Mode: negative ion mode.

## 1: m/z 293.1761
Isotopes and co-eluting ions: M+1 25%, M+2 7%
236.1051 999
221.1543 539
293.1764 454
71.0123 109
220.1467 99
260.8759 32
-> Ion C17H25O4-, likely [M-H]- of C17H26O4; structure open. Confidence 0.99. Retention 783 s. Collision energy 21.5.
Ranked candidates for C17H26O4 [M-H]-: CC(C)(C)C1=CC(O)(CCC(=O)O)C=C(C(C)(C)C)C1=O: 0.37 | CCOC(=O)C1=CC(O)(C(C)(C)C)C(=O)C(C(C)(C)C)=C1: 0.04 | (3,5-ditert-butyl-4-hydroxyphenyl) 3-hydroxypropanoate, CC(C)(C)c1cc(OC(=O)CCO)cc(C(C)(C)C)c1O: 0.04 | something else: 0.55
Fragment ions: 221.1543: C14H21O2- loss of C3H4O2 | 236.1051: C13H16O4-• | 293.1764: C17H25O4- (precursor)

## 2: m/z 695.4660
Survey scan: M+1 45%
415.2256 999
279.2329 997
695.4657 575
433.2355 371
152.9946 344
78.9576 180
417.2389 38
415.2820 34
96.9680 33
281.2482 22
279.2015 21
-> PA 18:2_18:2, C39H69O8P, [M-H]-; phosphatidic acid by its class-specific fragments. Retention 785 s. Collision energy 21.5.
Fragment ions: 279.2329: C18H31O2- | 415.2256: C21H36O6P- | 433.2355: C21H38O7P- | 695.4657: C39H68O8P- (precursor)

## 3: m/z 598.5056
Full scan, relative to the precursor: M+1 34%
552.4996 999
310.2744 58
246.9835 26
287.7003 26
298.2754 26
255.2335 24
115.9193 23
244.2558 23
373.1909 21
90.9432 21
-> Composition C35H68NO6-; not identified further. Likely class: Sphingolipids. Confidence 1.00. Retention 787 s. Collision energy 21.5.
Fragment ions: 310.2744: C19H36NO2- | 552.4996: C34H66NO4- loss of CH2O2

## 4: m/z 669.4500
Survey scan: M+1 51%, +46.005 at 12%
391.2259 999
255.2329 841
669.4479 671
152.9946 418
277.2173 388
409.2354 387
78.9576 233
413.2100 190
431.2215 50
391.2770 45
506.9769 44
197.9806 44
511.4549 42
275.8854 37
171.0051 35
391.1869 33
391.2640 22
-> Level 3: PA 16:0_18:3 | C37H67O8P | [M-H]-. Chain lengths come from the fragments; sn-positions and double-bond positions are open. Retention 790 s. Collision energy 21.5.
Fragment ions: 255.2329: C16H31O2- | 277.2173: C18H29O2- | 391.2259: C19H36O6P- | 409.2354: C19H38O7P- | 413.2100: C21H34O6P- | 431.2215: C21H36O7P- | 669.4479: C37H66O8P- (precursor)

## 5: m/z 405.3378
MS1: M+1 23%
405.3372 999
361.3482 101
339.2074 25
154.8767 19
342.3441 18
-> Composition C26H45O3-; not identified further. Confidence 0.92. Retention 790 s. Collision energy 21.5.
Fragment ions: 361.3482: C25H45O- loss of CO2 | 405.3372: C26H45O3- (precursor)

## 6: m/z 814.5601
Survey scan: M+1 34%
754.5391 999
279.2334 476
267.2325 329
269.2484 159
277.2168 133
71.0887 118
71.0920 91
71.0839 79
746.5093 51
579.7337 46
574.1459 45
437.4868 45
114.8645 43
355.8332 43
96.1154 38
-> Level 3: PC 35:3 | C43H80NO8P | [M+HCOO]-. Retention 791 s. Collision energy 21.5.
Fragment ions: 267.2325: C17H31O2- | 269.2484: C17H33O2- | 277.2168: C18H29O2- | 279.2334: C18H31O2- | 754.5391: C42H77NO8P- loss of C2H4O2

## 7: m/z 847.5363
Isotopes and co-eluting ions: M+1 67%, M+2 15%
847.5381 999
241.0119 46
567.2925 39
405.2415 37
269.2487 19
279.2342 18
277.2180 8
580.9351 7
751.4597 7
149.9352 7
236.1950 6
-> Lipid: PI 17:0_18:2 (C44H81O13P, [M-H]-). Retention 793 s. Collision energy 21.5.
Fragment ions: 241.0119: C6H10O8P- | 269.2487: C17H33O2- | 277.2180: C18H29O2- | 405.2415: C20H38O6P- | 567.2925: C26H48O11P- | 847.5381: C44H80O13P- (precursor)

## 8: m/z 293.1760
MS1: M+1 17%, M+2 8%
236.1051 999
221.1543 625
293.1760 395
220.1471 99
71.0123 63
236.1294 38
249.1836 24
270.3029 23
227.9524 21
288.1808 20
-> Composition C17H25O4-; not identified further. Confidence 1.00. Retention 795 s. Collision energy 21.5.
Fragment ions: 221.1543: C14H21O2- loss of C3H4O2 | 236.1051: C13H16O4-• | 293.1760: C17H25O4- (precursor)

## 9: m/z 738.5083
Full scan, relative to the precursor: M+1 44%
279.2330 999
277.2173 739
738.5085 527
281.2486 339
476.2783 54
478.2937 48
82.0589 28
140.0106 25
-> PE 36:4, C41H74NO8P, [M-H]-; phosphatidylethanolamine by its class-specific fragments. Retention 799 s. Collision energy 21.5.
Fragment ions: 277.2173: C18H29O2- | 279.2330: C18H31O2- | 281.2486: C18H33O2- | 476.2783: C23H43NO7P- | 478.2937: C23H45NO7P- | 738.5085: C41H73NO8P- (precursor)

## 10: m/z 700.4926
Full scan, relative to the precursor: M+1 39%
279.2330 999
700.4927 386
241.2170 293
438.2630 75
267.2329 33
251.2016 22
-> phosphatidylethanolamine; PE 15:0_18:2; C38H72NO8P; [M-H]-. Retention 801 s. Collision energy 21.5.
Fragment ions: 241.2170: C15H29O2- | 279.2330: C18H31O2- | 438.2630: C20H41NO7P- | 700.4927: C38H71NO8P- (precursor)

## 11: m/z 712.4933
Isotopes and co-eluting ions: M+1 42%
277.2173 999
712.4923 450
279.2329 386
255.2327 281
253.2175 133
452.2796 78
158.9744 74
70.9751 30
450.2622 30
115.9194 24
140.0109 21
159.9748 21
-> Fragments are those of a phosphatidylethanolamine. Mass fits PE 34:3, C39H72NO8P, as [M-H]-. Retention 801 s. Collision energy 21.5.
Fragment ions: 253.2175: C16H29O2- | 255.2327: C16H31O2- | 277.2173: C18H29O2- | 279.2329: C18H31O2- | 712.4923: C39H71NO8P- (precursor)

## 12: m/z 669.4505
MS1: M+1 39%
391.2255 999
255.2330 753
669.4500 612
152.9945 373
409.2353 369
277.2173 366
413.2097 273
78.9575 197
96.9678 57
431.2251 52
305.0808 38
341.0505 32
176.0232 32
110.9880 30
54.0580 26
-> Lipid: PA 16:0_18:3 (C37H67O8P, [M-H]-). Retention 802 s. Collision energy 21.5.
Fragment ions: 255.2330: C16H31O2- | 277.2173: C18H29O2- | 391.2255: C19H36O6P- | 409.2353: C19H38O7P- | 413.2097: C21H34O6P- | 669.4500: C37H66O8P- (precursor)

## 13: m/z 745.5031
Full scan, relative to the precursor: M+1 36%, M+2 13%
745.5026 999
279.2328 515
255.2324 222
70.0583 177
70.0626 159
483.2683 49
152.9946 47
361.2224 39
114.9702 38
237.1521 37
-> Level 3: PG 16:0_18:2 | C40H75O10P | [M-H]-. Double-bond positions are not determined. Retention 803 s. Collision energy 21.5.
Fragment ions: 255.2324: C16H31O2- | 279.2328: C18H31O2- | 361.2224: C18H33O7- | 745.5026: C40H74O10P- (precursor)

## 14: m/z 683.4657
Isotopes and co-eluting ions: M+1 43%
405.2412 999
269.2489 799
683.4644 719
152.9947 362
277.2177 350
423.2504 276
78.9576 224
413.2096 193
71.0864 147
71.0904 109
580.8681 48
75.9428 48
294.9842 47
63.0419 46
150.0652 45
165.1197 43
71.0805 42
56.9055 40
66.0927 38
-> PA 17:0_18:3, C38H69O8P, [M-H]-; phosphatidic acid by its class-specific fragments. Retention 805 s. Collision energy 21.5.
Fragment ions: 71.0864: C5H11- | 269.2489: C17H33O2- | 277.2177: C18H29O2- | 405.2412: C20H38O6P- | 413.2096: C21H34O6P- | 423.2504: C20H40O7P- | 683.4644: C38H68O8P- (precursor)

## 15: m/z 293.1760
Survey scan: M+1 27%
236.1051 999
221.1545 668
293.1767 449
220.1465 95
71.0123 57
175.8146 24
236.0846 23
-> Ion C17H25O4-, likely [M-H]- of C17H26O4; structure open. Confidence 0.99. Retention 806 s. Collision energy 21.5.
Ranked candidates for C17H26O4 [M-H]-: CC(C)(C)C1=CC(O)(CCC(=O)O)C=C(C(C)(C)C)C1=O: 0.37 | CCOC(=O)C1=CC(O)(C(C)(C)C)C(=O)C(C(C)(C)C)=C1: 0.04 | (3,5-ditert-butyl-4-hydroxyphenyl) 3-hydroxypropanoate, CC(C)(C)c1cc(OC(=O)CCO)cc(C(C)(C)C)c1O: 0.04 | something else: 0.55
Fragment ions: 221.1545: C14H21O2- loss of C3H4O2 | 236.1051: C13H16O4-• | 293.1767: C17H25O4- (precursor)

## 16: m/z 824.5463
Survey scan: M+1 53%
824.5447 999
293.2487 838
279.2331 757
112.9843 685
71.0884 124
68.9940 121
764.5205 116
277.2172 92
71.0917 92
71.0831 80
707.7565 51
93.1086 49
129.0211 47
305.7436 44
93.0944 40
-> Lipid: PC 18:2_18:3 (C44H78NO8P, [M+HCOO]-). Retention 807 s. Collision energy 21.5.
Fragment ions: 277.2172: C18H29O2- | 279.2331: C18H31O2- | 293.2487: C19H33O2- | 824.5447: C45H79NO10P- (precursor)

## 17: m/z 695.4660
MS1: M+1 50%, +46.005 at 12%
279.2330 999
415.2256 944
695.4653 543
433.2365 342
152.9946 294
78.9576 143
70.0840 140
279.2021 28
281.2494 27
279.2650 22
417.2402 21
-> Lipid: PA 18:2_18:2 (C39H69O8P, [M-H]-). Retention 808 s. Collision energy 21.5.
Fragment ions: 279.2330: C18H31O2- | 415.2256: C21H36O6P- | 433.2365: C21H38O7P- | 695.4653: C39H68O8P- (precursor)

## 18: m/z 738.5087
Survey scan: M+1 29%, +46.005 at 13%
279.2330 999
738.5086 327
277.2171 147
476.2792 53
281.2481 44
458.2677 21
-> phosphatidylethanolamine; PE 18:2_18:2; C41H74NO8P; [M-H]-. Retention 811 s. Collision energy 21.5.
Fragment ions: 277.2171: C18H29O2- | 279.2330: C18H31O2- | 281.2481: C18H33O2- | 476.2792: C23H43NO7P- | 738.5086: C41H73NO8P- (precursor)

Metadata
Organism or sample type: Solanum lycopersicum
Mass spectrometer: Thermo Q Exactive Plus Orbitrap
Study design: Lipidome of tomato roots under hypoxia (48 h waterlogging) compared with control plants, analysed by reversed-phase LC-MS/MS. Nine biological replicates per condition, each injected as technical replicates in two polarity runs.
Method: C30 reversed phase, negative mode
Extract: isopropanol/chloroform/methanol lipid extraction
Material: roots
Strain: Moneymaker
Treatment: control (no waterlogging)
Dataset: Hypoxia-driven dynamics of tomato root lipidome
